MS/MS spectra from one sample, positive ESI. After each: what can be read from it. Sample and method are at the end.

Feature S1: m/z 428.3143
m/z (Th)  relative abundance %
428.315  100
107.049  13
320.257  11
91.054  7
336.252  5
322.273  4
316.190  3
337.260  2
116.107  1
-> Composition C27H42NO3+; not identified further. Likely class: Benzene and substituted derivatives. (p = 1.00). Eluted at 279 s.
Fragment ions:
428.315 precursor
337.260 C20H35NO3+•
336.252 C20H34NO3+ (C7H8 lost)
322.273 C20H36NO2+ (C7H6O lost)
320.257 C20H34NO2+ (C7H8O lost)
316.190 C19H26NO3+ (C8H16 lost)
116.107 C6H14NO+
107.049 C7H7O+
91.054 C7H7+

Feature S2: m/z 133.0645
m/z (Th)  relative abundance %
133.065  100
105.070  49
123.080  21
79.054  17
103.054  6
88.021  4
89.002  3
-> Composition C9H9O+; not identified further. Likely class: Benzene and substituted derivatives. May be an in-source fragment. (p = 1.00). Eluted at 287 s.
Fragment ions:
133.065 precursor
105.070 C8H9+ (CO lost)
103.054 C8H7+ (CH2O lost)
79.054 C6H7+ (C3H2O lost)

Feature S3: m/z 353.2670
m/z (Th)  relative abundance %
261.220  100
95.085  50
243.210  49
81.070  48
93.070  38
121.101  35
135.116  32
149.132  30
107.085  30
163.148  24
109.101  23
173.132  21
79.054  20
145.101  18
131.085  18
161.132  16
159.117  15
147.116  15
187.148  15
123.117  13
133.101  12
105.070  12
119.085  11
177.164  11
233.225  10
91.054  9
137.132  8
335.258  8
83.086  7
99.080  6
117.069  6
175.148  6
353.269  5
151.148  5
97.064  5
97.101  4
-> Lipid MG 18:3 (C21H36O4, [M+H]+); chains and positions are not fixed. (p = 0.92). Eluted at 288 s.
Fragment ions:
353.269 precursor
335.258 C21H35O3+ (H2O lost)
261.220 C18H29O+ (C3H8O3 lost)
243.210 C18H27+ (C3H10O4 lost)
233.225 C17H29+ (C4H8O4 lost)
187.148 C14H19+ (C7H18O4 lost)
177.164 C13H21+ (C8H16O4 lost)
175.148 C13H19+ (C8H18O4 lost)
173.132 C13H17+ (C8H20O4 lost)
163.148 C12H19+ (C9H18O4 lost)
161.132 C12H17+ (C9H20O4 lost)
159.117 C12H15+ (C9H22O4 lost)
151.148 C11H19+
149.132 C11H17+
147.116 C11H15+
145.101 C11H13+
137.132 C10H17+
135.116 C10H15+
133.101 C10H13+
131.085 C10H11+
123.117 C9H15+
121.101 C9H13+
119.085 C9H11+
117.069 C9H9+
109.101 C8H13+
107.085 C8H11+
105.070 C8H9+
99.080 C6H11O+
97.101 C7H13+
97.064 C6H9O+
95.085 C7H11+
93.070 C7H9+
91.054 C7H7+
83.086 C6H11+
81.070 C6H9+
79.054 C6H7+

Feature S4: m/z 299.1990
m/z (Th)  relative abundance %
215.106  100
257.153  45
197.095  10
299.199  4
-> Ion formula probably C20H27O2+. (p = 0.81). Eluted at 293 s.
Fragment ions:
299.199 precursor
257.153 C17H21O2+ (C3H6 lost)
215.106 C14H15O2+ (C6H12 lost)
197.095 C14H13O+ (C6H14O lost)

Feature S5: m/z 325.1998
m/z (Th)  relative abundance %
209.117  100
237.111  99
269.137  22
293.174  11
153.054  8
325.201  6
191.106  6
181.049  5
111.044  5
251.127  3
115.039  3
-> Ion formula probably C18H29O5+. (p = 0.84). Eluted at 294 s.
Fragment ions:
325.201 precursor
293.174 C17H25O4+ (CH4O lost)
269.137 C14H21O5+ (C4H8 lost)
237.111 C13H17O4+ (C5H12O lost)
209.117 C12H17O3+ (C6H12O2 lost)
191.106 C12H15O2+ (C6H14O3 lost)
181.049 C9H9O4+ (C9H20O lost)
153.054 C8H9O3+ (C10H20O2 lost)
111.044 C6H7O2+

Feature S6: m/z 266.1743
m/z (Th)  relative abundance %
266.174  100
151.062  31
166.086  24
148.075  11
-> C15H24NO3+; most likely C15H23NO3 as [M+H]+. No structure assigned. Likely class: Benzene and substituted derivatives. (p = 1.00). Eluted at 301 s.
Structure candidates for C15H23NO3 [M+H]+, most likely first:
2-butoxyethyl 4-(dimethylamino)benzoate, CCCCOCCOC(=O)c1ccc(N(C)C)cc1 (46%)
6-hydroxyhexyl 4-(dimethylamino)benzoate, CN(C)c1ccc(C(=O)OCCCCCCO)cc1 (23%)
something else (31%)
Fragment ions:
266.174 precursor
166.086 C9H12NO2+ (C6H12O lost)
151.062 C8H9NO2+•
148.075 C9H10NO+ (C6H14O2 lost)

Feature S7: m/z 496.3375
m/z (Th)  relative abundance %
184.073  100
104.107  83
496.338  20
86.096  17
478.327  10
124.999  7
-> [M+H]+ of LPC 16:0, C24H50NO7P (rule-based lipid annotation). Eluted at 302 s.
Fragment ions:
496.338 precursor
478.327 C24H49NO6P+ (H2O lost)
184.073 C5H15NO4P+
124.999 C2H6O4P+
104.107 C5H14NO+
86.096 C5H12N+

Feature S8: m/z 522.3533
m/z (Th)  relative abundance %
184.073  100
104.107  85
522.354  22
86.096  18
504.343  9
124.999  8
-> Level 3: LPC 18:1 | C26H52NO7P | [M+H]+. Eluted at 310 s.
Fragment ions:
522.354 precursor
504.343 C26H51NO6P+ (H2O lost)
184.073 C5H15NO4P+
124.999 C2H6O4P+
104.107 C5H14NO+
86.096 C5H12N+

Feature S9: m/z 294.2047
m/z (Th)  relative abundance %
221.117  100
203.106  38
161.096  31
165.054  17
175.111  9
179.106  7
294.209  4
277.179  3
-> Composition C17H28NO3+; not identified further. Likely class: Benzene and substituted derivatives. (p = 1.00). Eluted at 313 s.
Fragment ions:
294.209 precursor
221.117 C13H17O3+ (C4H11N lost)
179.106 C11H15O2+ (C6H13NO lost)
175.111 C12H15O+ (C5H13NO2 lost)
165.054 C9H9O3+ (C8H19N lost)
161.096 C11H13O+ (C6H15NO2 lost)

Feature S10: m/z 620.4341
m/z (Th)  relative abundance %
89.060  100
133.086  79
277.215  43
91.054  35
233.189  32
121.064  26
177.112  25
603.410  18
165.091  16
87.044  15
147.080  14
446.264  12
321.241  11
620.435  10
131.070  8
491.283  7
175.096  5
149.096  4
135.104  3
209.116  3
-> Level 3: related to the [M+NH4]+ ion of Nonoxynol-9, CCCCCCCCCc1ccc(OCCOCCOCCOCCOCCOCCOCCOCCOCCO)cc1, with -CH2 (-14.0157 Da). Likely C32H58O10, observed as [M+NH4]+. Suggests one CH2 fewer (demethylated form or lower homolog). The link is tentative. Eluted at 314 s.
Fragment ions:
620.435 precursor
603.410 C32H59O10+ (NH3 lost)
491.283 C24H43O10+ (C8H19N lost)
321.241 C20H33O3+
277.215 C18H29O2+
233.189 C16H25O+
209.116 C12H17O3+
177.112 C8H17O4+
175.096 C8H15O4+
165.091 C10H13O2+
149.096 C10H13O+
147.080 C10H11O+
133.086 C6H13O3+
131.070 C6H11O3+
121.064 C8H9O+
91.054 C7H7+
89.060 C4H9O2+
87.044 C4H7O2+

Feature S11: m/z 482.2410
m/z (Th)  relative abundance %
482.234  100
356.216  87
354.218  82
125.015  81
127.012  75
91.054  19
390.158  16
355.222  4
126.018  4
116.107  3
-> No confident match or formula. Eluted at 315 s.

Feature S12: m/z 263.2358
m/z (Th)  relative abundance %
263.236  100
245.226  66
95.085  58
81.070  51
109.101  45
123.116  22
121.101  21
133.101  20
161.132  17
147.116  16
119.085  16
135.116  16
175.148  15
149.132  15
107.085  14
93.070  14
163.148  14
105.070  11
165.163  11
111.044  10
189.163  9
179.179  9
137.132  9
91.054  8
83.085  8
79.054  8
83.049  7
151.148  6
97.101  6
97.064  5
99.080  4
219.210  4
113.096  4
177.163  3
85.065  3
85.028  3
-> Composition C18H31O+; not identified further. Likely class: Fatty Acyls. (p = 1.00). Eluted at 318 s.
Fragment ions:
263.236 precursor
245.226 C18H29+ (H2O lost)
219.210 C16H27+ (C2H4O lost)
189.163 C14H21+ (C4H10O lost)
179.179 C13H23+ (C5H8O lost)
177.163 C13H21+ (C5H10O lost)
175.148 C13H19+ (C5H12O lost)
165.163 C12H21+ (C6H10O lost)
163.148 C12H19+ (C6H12O lost)
161.132 C12H17+ (C6H14O lost)
151.148 C11H19+ (C7H12O lost)
149.132 C11H17+ (C7H14O lost)
147.116 C11H15+ (C7H16O lost)
137.132 C10H17+ (C8H14O lost)
135.116 C10H15+ (C8H16O lost)
133.101 C10H13+ (C8H18O lost)
123.116 C9H15+ (C9H16O lost)
121.101 C9H13+ (C9H18O lost)
119.085 C9H11+ (C9H20O lost)
113.096 C7H13O+ (C11H18 lost)
109.101 C8H13+ (C10H18O lost)
107.085 C8H11+ (C10H20O lost)
105.070 C8H9+ (C10H22O lost)
99.080 C6H11O+ (C12H20 lost)
97.101 C7H13+ (C11H18O lost)
97.064 C6H9O+ (C12H22 lost)
95.085 C7H11+ (C11H20O lost)
93.070 C7H9+ (C11H22O lost)
91.054 C7H7+ (C11H24O lost)
85.065 C5H9O+ (C13H22 lost)
83.085 C6H11+ (C12H20O lost)
83.049 C5H7O+ (C13H24 lost)
81.070 C6H9+ (C12H22O lost)
79.054 C6H7+ (C12H24O lost)

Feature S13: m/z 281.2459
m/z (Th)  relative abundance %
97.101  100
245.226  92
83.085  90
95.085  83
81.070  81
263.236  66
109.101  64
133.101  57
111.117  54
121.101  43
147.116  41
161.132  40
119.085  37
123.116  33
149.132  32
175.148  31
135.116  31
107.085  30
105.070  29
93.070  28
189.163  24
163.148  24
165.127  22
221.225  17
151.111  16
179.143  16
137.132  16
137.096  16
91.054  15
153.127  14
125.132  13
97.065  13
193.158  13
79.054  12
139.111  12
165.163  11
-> Composition C18H33O2+; not identified further. Likely class: Fatty Acyls. (p = 1.00). Eluted at 320 s.
Fragment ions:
263.236 C18H31O+ (H2O lost)
245.226 C18H29+ (2 H2O lost)
221.225 C16H29+ (C2H4O2 lost)
193.158 C13H21O+ (C5H12O lost)
179.143 C12H19O+ (C6H14O lost)
165.163 C12H21+ (C6H12O2 lost)
165.127 C11H17O+ (C7H16O lost)
163.148 C12H19+ (C6H14O2 lost)
153.127 C10H17O+ (C8H16O lost)
151.111 C10H15O+ (C8H18O lost)
149.132 C11H17+ (C7H16O2 lost)
147.116 C11H15+ (C7H18O2 lost)
139.111 C9H15O+ (C9H18O lost)
137.132 C10H17+ (C8H16O2 lost)
137.096 C9H13O+ (C9H20O lost)
135.116 C10H15+ (C8H18O2 lost)
133.101 C10H13+ (C8H20O2 lost)
125.132 C9H17+ (C9H16O2 lost)
123.116 C9H15+ (C9H18O2 lost)
121.101 C9H13+ (C9H20O2 lost)
119.085 C9H11+ (C9H22O2 lost)
111.117 C8H15+ (C10H18O2 lost)
109.101 C8H13+ (C10H20O2 lost)
107.085 C8H11+ (C10H22O2 lost)
105.070 C8H9+ (C10H24O2 lost)
97.101 C7H13+ (C11H20O2 lost)
97.065 C6H9O+ (C12H24O lost)
95.085 C7H11+ (C11H22O2 lost)
93.070 C7H9+ (C11H24O2 lost)
91.054 C7H7+ (C11H26O2 lost)
83.085 C6H11+ (C12H22O2 lost)
81.070 C6H9+
79.054 C6H7+

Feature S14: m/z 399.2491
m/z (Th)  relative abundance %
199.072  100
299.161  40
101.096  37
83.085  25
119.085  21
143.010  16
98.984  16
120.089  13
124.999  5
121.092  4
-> Tentative: Tri(butoxyethyl)phosphate (C18H39O7P, [M+H]+), CCCCOCCOP(=O)(OCCOCCCC)OCCOCCCC, or a close isomer. (Organic acids and derivatives > Organic phosphoric acids and derivatives). Eluted at 320 s.
Fragment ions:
299.161 C12H28O6P+ (C6H12O lost)
199.072 C6H16O5P+
143.010 C2H8O5P+
124.999 C2H6O4P+
101.096 C6H13O+
98.984 H4O4P+
83.085 C6H11+

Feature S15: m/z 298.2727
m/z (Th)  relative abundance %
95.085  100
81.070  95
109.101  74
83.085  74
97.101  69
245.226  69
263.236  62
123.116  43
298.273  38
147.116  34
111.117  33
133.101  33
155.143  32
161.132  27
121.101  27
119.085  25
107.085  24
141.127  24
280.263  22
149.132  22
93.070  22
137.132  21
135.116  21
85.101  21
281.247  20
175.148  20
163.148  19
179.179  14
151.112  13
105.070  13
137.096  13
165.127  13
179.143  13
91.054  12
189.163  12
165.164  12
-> Composition C18H36NO2+; not identified further. Likely class: Fatty Acyls. (p = 1.00). Eluted at 320 s.
Fragment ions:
298.273 precursor
281.247 C18H33O2+ (NH3 lost)
280.263 C18H34NO+ (H2O lost)
263.236 C18H31O+ (H2O + NH3 lost)
245.226 C18H29+ (2 H2O + NH3 lost)
179.179 C13H23+ (C5H13NO2 lost)
165.164 C12H21+ (C6H15NO2 lost)
163.148 C12H19+ (C6H17NO2 lost)
161.132 C12H17+ (C6H19NO2 lost)
155.143 C10H19O+ (C8H17NO lost)
151.112 C10H15O+ (C8H21NO lost)
149.132 C11H17+ (C7H19NO2 lost)
147.116 C11H15+ (C7H21NO2 lost)
141.127 C9H17O+ (C9H19NO lost)
137.132 C10H17+ (C8H19NO2 lost)
137.096 C9H13O+ (C9H23NO lost)
135.116 C10H15+ (C8H21NO2 lost)
133.101 C10H13+ (C8H23NO2 lost)
123.116 C9H15+ (C9H21NO2 lost)
121.101 C9H13+ (C9H23NO2 lost)
119.085 C9H11+ (C9H25NO2 lost)
111.117 C8H15+ (C10H21NO2 lost)
109.101 C8H13+ (C10H23NO2 lost)
107.085 C8H11+ (C10H25NO2 lost)
105.070 C8H9+ (C10H27NO2 lost)
97.101 C7H13+
95.085 C7H11+
93.070 C7H9+
91.054 C7H7+
85.101 C6H13+
83.085 C6H11+
81.070 C6H9+

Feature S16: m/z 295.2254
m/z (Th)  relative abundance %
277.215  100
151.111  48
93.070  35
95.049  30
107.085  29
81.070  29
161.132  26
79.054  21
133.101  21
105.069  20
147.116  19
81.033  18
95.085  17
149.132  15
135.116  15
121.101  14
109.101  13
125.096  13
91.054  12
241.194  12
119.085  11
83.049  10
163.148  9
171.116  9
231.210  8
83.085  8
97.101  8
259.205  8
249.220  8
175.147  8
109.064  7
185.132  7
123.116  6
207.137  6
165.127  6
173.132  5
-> Composition C18H31O3+; not identified further. Likely class: Fatty Acyls. (p = 1.00). Eluted at 322 s.
Fragment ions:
277.215 C18H29O2+ (H2O lost)
259.205 C18H27O+ (2 H2O lost)
249.220 C17H29O+ (CH2O2 lost)
241.194 C18H25+ (3 H2O lost)
231.210 C17H27+ (CH2O2 + H2O lost)
207.137 C13H19O2+ (C5H12O lost)
175.147 C13H19+ (C5H12O3 lost)
165.127 C11H17O+ (C7H14O2 lost)
163.148 C12H19+ (C6H12O3 lost)
161.132 C12H17+ (C6H14O3 lost)
151.111 C10H15O+ (C8H16O2 lost)
149.132 C11H17+ (C7H14O3 lost)
147.116 C11H15+ (C7H16O3 lost)
135.116 C10H15+ (C8H16O3 lost)
133.101 C10H13+ (C8H18O3 lost)
125.096 C8H13O+ (C10H18O2 lost)
123.116 C9H15+ (C9H16O3 lost)
121.101 C9H13+ (C9H18O3 lost)
119.085 C9H11+ (C9H20O3 lost)
109.101 C8H13+ (C10H18O3 lost)
109.064 C7H9O+ (C11H22O2 lost)
107.085 C8H11+ (C10H20O3 lost)
105.069 C8H9+ (C10H22O3 lost)
97.101 C7H13+ (C11H18O3 lost)
95.085 C7H11+
95.049 C6H7O+
93.070 C7H9+
91.054 C7H7+
83.085 C6H11+
83.049 C5H7O+
81.070 C6H9+
81.033 C5H5O+
79.054 C6H7+

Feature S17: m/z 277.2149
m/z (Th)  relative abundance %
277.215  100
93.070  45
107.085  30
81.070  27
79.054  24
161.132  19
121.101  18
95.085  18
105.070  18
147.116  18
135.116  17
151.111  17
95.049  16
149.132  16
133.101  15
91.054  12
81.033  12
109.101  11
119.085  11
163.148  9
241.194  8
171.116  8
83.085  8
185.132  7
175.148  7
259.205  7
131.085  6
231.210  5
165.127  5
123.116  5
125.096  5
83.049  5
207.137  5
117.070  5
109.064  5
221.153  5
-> Composition C18H29O2+; not identified further. (p = 1.00). Eluted at 323 s.
Fragment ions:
277.215 precursor
259.205 C18H27O+ (H2O lost)
241.194 C18H25+ (2 H2O lost)
231.210 C17H27+ (CH2O2 lost)
221.153 C14H21O2+ (C4H8 lost)
207.137 C13H19O2+ (C5H10 lost)
175.148 C13H19+ (C5H10O2 lost)
165.127 C11H17O+ (C7H12O lost)
163.148 C12H19+ (C6H10O2 lost)
161.132 C12H17+ (C6H12O2 lost)
151.111 C10H15O+ (C8H14O lost)
149.132 C11H17+ (C7H12O2 lost)
147.116 C11H15+ (C7H14O2 lost)
135.116 C10H15+ (C8H14O2 lost)
133.101 C10H13+ (C8H16O2 lost)
131.085 C10H11+ (C8H18O2 lost)
125.096 C8H13O+ (C10H16O lost)
123.116 C9H15+ (C9H14O2 lost)
121.101 C9H13+ (C9H16O2 lost)
119.085 C9H11+ (C9H18O2 lost)
117.070 C9H9+ (C9H20O2 lost)
109.101 C8H13+ (C10H16O2 lost)
109.064 C7H9O+ (C11H20O lost)
107.085 C8H11+ (C10H18O2 lost)
105.070 C8H9+ (C10H20O2 lost)
95.085 C7H11+ (C11H18O2 lost)
95.049 C6H7O+ (C12H22O lost)
93.070 C7H9+ (C11H20O2 lost)
91.054 C7H7+ (C11H22O2 lost)
83.085 C6H11+ (C12H18O2 lost)
83.049 C5H7O+ (C13H22O lost)
81.070 C6H9+ (C12H20O2 lost)
81.033 C5H5O+ (C13H24O lost)
79.054 C6H7+ (C12H22O2 lost)

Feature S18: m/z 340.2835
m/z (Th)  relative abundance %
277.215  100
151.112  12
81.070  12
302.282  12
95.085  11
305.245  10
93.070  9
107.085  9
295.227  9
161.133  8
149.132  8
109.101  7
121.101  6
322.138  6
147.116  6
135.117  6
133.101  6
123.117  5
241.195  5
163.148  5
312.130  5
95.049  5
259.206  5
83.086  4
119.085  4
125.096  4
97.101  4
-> C20H38NO3+; most likely C20H34O3 as [M+NH4]+. No structure assigned. (p = 0.92). Eluted at 324 s.
Fragment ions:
305.245 C20H33O2+ (H2O + NH3 lost)
295.227 C18H31O3+ (C2H7N lost)
277.215 C18H29O2+ (C2H9NO lost)
259.206 C18H27O+ (C2H11NO2 lost)
241.195 C18H25+ (C2H13NO3 lost)
163.148 C12H19+ (C8H19NO3 lost)
161.133 C12H17+ (C8H21NO3 lost)
151.112 C10H15O+ (C10H23NO2 lost)
149.132 C11H17+ (C9H21NO3 lost)
147.116 C11H15+ (C9H23NO3 lost)
135.117 C10H15+
133.101 C10H13+
123.117 C9H15+
121.101 C9H13+
119.085 C9H11+
109.101 C8H13+
107.085 C8H11+
95.085 C7H11+
95.049 C6H7O+
93.070 C7H9+
83.086 C6H11+
81.070 C6H9+

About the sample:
Source: Homo sapiens
Acquired on: Q Exactive
Clinical group: no disease reported
Extract: methanol-water (1:1)
Method: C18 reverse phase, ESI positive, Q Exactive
Material: tooth powder
Title: phase2 1000 teeth
Keywords: Teeth, Stains
MassIVE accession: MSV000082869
